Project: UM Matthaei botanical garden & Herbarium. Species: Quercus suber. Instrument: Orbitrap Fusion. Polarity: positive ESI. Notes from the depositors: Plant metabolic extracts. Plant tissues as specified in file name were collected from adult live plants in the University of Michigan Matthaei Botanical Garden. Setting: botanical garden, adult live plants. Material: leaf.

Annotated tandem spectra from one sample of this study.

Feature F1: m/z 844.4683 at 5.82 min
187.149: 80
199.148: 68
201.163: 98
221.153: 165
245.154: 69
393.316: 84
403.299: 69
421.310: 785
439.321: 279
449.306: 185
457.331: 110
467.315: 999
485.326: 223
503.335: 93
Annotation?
Likely formula C42H66O16 ([M+NH4]+, ion C42H70NO16+).
Peak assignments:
- 485.326 = C30H45O5+
- 467.315 = C30H43O4+
- 457.331 = C29H45O4+
- 449.306 = C30H41O3+
- 439.321 = C29H43O3+
- 421.310 = C29H41O2+
- 403.299 = C29H39O+
- 393.316 = C28H41O+
- 245.154 = C16H21O2+
- 221.153 = C14H21O2+
- 201.163 = C15H21+
- 199.148 = C15H19+
- 187.149 = C14H19+
Chance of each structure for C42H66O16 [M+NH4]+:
- CC1CCC2(C(=O)OC3OC(COC4OC(CO)C(O)C(O)C4O)C(O)C(O)C3O)CCC3(C)C(=CCC4C5(C)CCC(O)C(C)(C(=O)O)C5CCC43C)C2C1(C)O: 23%
- CC1(C)CCC2(C(=O)OC3OC(CO)C(O)C(O)C3O)CCC3(C)C(=CCC4C5(C)CC(O)C(OC6OC(CO)C(O)C(O)C6O)C(C)(C=O)C5CCC43C)C2C1O (in silico): 4%
- not listed: 73%

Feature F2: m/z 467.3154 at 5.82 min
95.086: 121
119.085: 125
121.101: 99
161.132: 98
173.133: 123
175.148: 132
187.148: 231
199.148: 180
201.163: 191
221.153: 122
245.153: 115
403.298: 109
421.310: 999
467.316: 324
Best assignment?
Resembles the [M+H]+ spectrum of Dysolenticin B (CC(C)=CC1C=C(C2CCC3(C)C4=CCC5C(C)(C)C(=O)CCC5(C)C4CCC23C)C(=O)O1, m/z 451.3207); the precursor differs by +O. Formula C30H42O4, [M+H]+. Treat the relationship as a lead only. May be an in-source fragment of F1.
Peak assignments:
- 467.316 = precursor
- 421.310 = C29H41O2+ (CH2O2 lost)
- 245.153 = C16H21O2+
- 201.163 = C15H21+
- 199.148 = C15H19+
- 187.148 = C14H19+
- 175.148 = C13H19+
- 173.133 = C13H17+
- 161.132 = C12H17+
- 121.101 = C9H13+
- 119.085 = C9H11+

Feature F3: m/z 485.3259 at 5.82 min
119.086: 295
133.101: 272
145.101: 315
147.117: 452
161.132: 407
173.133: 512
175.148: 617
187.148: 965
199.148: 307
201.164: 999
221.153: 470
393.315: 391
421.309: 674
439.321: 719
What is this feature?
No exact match. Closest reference: ilexgeninA, CC1CCC2(C(=O)O)CCC3(C)C(=CCC4C5(C)CCC(O)C(C)(C(=O)O)C5CCC43C)C2C1(C)O ([M+H]+ 503.3367), shifted by -18.0106 (-H2O). Ion formula C30H45O5+. Most simply water lost: an anhydro form, or an in-source dehydration ion of the same compound, position undetermined. The link is tentative. Co-elutes with F1, which gives this ion as a fragment: possibly formed in the source.
Peak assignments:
- 439.321 = C29H43O3+ (CH2O2 lost)
- 421.309 = C29H41O2+ (CH2O2 + H2O lost)
- 393.315 = C28H41O+ (C2H4O4 lost)
- 221.153 = C14H21O2+
- 201.164 = C15H21+
- 199.148 = C15H19+
- 187.148 = C14H19+
- 175.148 = C13H19+
- 173.133 = C13H17+
- 161.132 = C12H17+
- 147.117 = C11H15+
- 145.101 = C11H13+
- 133.101 = C10H13+
- 119.086 = C9H11+

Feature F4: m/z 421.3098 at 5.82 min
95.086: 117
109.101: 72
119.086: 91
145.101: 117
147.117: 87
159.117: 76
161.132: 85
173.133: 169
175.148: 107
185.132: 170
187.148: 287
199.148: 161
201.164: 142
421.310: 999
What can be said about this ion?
Ion formula C29H41O2+; adduct and structure open. May be an in-source fragment. Co-elutes with F1, which gives this ion as a fragment: possibly formed in the source.
Peak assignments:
- 421.310 = precursor
- 201.164 = C15H21+
- 199.148 = C15H19+
- 187.148 = C14H19+
- 185.132 = C14H17+
- 175.148 = C13H19+
- 173.133 = C13H17+
- 161.132 = C12H17+
- 159.117 = C12H15+
- 147.117 = C11H15+
- 145.101 = C11H13+
- 119.086 = C9H11+
- 109.101 = C8H13+
- 95.086 = C7H11+

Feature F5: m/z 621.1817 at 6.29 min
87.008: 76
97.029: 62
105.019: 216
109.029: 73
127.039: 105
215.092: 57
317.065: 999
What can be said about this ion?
Likely formula C29H32O15 ([M+H]+, ion C29H33O15+).
Peak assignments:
- 317.065 = C16H13O7+
- 215.092 = C10H15O5+
- 127.039 = C6H7O3+
- 109.029 = C6H5O2+
- 105.019 = C3H5O4+
- 97.029 = C5H5O2+
- 87.008 = C3H3O3+

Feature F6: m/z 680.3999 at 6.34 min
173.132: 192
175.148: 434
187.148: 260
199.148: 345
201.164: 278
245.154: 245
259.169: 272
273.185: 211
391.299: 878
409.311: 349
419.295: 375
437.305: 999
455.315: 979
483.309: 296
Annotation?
Likely formula C36H54O11 ([M+NH4]+, ion C36H58NO11+). Likely class: Prenol lipids.
Peak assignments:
- 455.315 = C29H43O4+
- 437.305 = C29H41O3+
- 409.311 = C28H41O2+
- 391.299 = C28H39O+
- 273.185 = C18H25O2+
- 259.169 = C17H23O2+
- 245.154 = C16H21O2+
- 201.164 = C15H21+
- 199.148 = C15H19+
- 187.148 = C14H19+
- 175.148 = C13H19+
- 173.132 = C13H17+

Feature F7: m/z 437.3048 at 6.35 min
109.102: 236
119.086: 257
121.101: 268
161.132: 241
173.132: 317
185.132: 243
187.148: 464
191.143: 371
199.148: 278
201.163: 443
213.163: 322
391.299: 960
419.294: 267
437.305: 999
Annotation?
Ion formula C29H41O3+; adduct and structure open. Possibly an in-source product of F6.
Peak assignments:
- 437.305 = precursor
- 419.294 = C29H39O2+ (H2O lost)
- 391.299 = C28H39O+ (CH2O2 lost)
- 213.163 = C16H21+
- 201.163 = C15H21+
- 199.148 = C15H19+
- 191.143 = C13H19O+
- 187.148 = C14H19+
- 185.132 = C14H17+
- 173.132 = C13H17+
- 161.132 = C12H17+
- 121.101 = C9H13+
- 119.086 = C9H11+
- 109.102 = C8H13+

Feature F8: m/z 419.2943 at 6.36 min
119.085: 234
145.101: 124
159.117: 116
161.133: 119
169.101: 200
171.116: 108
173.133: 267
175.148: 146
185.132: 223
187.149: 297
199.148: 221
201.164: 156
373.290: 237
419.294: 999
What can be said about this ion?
Ion formula C29H39O2+; adduct and structure open. May be an in-source fragment of F6.
Peak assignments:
- 419.294 = precursor
- 373.290 = C28H37+ (CH2O2 lost)
- 201.164 = C15H21+
- 199.148 = C15H19+
- 187.149 = C14H19+
- 185.132 = C14H17+
- 175.148 = C13H19+
- 173.133 = C13H17+
- 171.116 = C13H15+
- 169.101 = C13H13+
- 161.133 = C12H17+
- 159.117 = C12H15+
- 145.101 = C11H13+
- 119.085 = C9H11+

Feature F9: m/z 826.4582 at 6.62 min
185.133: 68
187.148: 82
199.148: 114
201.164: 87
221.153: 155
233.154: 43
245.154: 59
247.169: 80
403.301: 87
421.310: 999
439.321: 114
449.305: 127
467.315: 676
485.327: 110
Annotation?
Likely formula C42H64O15 ([M+NH4]+, ion C42H68NO15+).
Peak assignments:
- 485.327 = C30H45O5+
- 467.315 = C30H43O4+
- 449.305 = C30H41O3+
- 439.321 = C29H43O3+
- 421.310 = C29H41O2+
- 403.301 = C29H39O+
- 247.169 = C16H23O2+
- 245.154 = C16H21O2+
- 233.154 = C15H21O2+
- 221.153 = C14H21O2+
- 201.164 = C15H21+
- 199.148 = C15H19+
- 187.148 = C14H19+
- 185.133 = C14H17+

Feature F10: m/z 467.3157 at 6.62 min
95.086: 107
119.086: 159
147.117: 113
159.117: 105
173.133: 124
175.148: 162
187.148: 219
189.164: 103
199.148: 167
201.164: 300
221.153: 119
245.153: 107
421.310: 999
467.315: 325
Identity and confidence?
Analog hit: Dysolenticin B | CC(C)=CC1C=C(C2CCC3(C)C4=CCC5C(C)(C)C(=O)CCC5(C)C4CCC23C)C(=O)O1 | [M+H]+ | delta +15.9949 | +O. So [M+H]+ of C30H42O4. The scaffold is a hypothesis. Co-elutes with F9, which gives this ion as a fragment: possibly formed in the source.
Peak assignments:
- 467.315 = precursor
- 421.310 = C29H41O2+ (CH2O2 lost)
- 245.153 = C16H21O2+
- 201.164 = C15H21+
- 199.148 = C15H19+
- 189.164 = C14H21+
- 187.148 = C14H19+
- 175.148 = C13H19+
- 173.133 = C13H17+
- 159.117 = C12H15+
- 147.117 = C11H15+
- 119.086 = C9H11+

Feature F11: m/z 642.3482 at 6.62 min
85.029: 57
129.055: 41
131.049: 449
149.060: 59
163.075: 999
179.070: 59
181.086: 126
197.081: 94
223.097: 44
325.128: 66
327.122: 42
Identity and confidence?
Ion formula C32H52NO12+; adduct and structure open. This ion alone may not settle the call.
Peak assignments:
- 325.128 = C16H21O7+
- 223.097 = C12H15O4+
- 197.081 = C10H13O4+
- 181.086 = C10H13O3+
- 179.070 = C10H11O3+
- 163.075 = C10H11O2+
- 149.060 = C9H9O2+
- 131.049 = C9H7O+
- 129.055 = C6H9O3+
- 85.029 = C4H5O2+

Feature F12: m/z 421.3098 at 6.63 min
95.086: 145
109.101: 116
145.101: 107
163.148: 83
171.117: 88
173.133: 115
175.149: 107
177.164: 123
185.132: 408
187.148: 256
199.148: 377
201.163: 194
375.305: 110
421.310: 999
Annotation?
Ion formula C29H41O2+; adduct and structure open. May be an in-source fragment of F9.
Peak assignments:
- 421.310 = precursor
- 375.305 = C28H39+ (CH2O2 lost)
- 201.163 = C15H21+
- 199.148 = C15H19+
- 187.148 = C14H19+
- 185.132 = C14H17+
- 177.164 = C13H21+
- 175.149 = C13H19+
- 173.133 = C13H17+
- 171.117 = C13H15+
- 163.148 = C12H19+
- 145.101 = C11H13+
- 109.101 = C8H13+
- 95.086 = C7H11+

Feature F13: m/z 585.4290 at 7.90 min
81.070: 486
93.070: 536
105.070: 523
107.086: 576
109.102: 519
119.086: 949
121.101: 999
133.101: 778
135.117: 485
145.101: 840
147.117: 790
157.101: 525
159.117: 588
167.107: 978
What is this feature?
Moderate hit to Antheraxanthin, CC(C=CC=C(C)C=CC1=C(C)CC(O)CC1(C)C)=CC=CC=C(C)C=CC=C(C)C=CC12OC1(C)CC(O)CC2(C)C; C40H56O3 as [M+H]+. The formula is firmer than the structure.
Peak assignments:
- 159.117 = C12H15+
- 157.101 = C12H13+
- 147.117 = C11H15+
- 145.101 = C11H13+
- 135.117 = C10H15+
- 133.101 = C10H13+
- 121.101 = C9H13+
- 119.086 = C9H11+
- 109.102 = C8H13+
- 107.086 = C8H11+
- 105.070 = C8H9+
- 93.070 = C7H9+

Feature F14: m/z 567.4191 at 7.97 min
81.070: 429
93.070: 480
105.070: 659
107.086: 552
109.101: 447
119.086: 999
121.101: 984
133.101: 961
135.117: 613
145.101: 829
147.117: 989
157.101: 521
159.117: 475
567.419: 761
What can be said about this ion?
Likely formula C40H54O2 ([M+H]+, ion C40H55O2+). Likely class: Prenol lipids.
Peak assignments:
- 567.419 = precursor
- 159.117 = C12H15+
- 157.101 = C12H13+
- 147.117 = C11H15+
- 145.101 = C11H13+
- 135.117 = C10H15+
- 133.101 = C10H13+
- 121.101 = C9H13+
- 119.086 = C9H11+
- 109.101 = C8H13+
- 107.086 = C8H11+
- 105.070 = C8H9+
- 93.070 = C7H9+
- 81.070 = C6H9+
Chance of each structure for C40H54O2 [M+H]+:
- Diatoxanthin, CC(C#CC1=C(C)CC(O)CC1(C)C)=CC=CC(C)=CC=CC=C(C)C=CC=C(C)C=CC1=C(C)CC(O)CC1(C)C: 11%
- not listed: 89%

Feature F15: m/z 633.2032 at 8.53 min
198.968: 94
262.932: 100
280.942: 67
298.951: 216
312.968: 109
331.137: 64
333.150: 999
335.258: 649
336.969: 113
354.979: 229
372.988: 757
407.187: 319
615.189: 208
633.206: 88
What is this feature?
Formula only (level 4): ion C23H36F3N4O11S+; adduct uncertain.
Peak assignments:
- 633.206 = precursor
- 372.988 = C8H4F3N4O10+
- 335.258 = C21H35O3+
- 280.942 = C4H3F2O10S+
- 262.932 = CH2F3O10S+
- 198.968 = C4HF2O7+
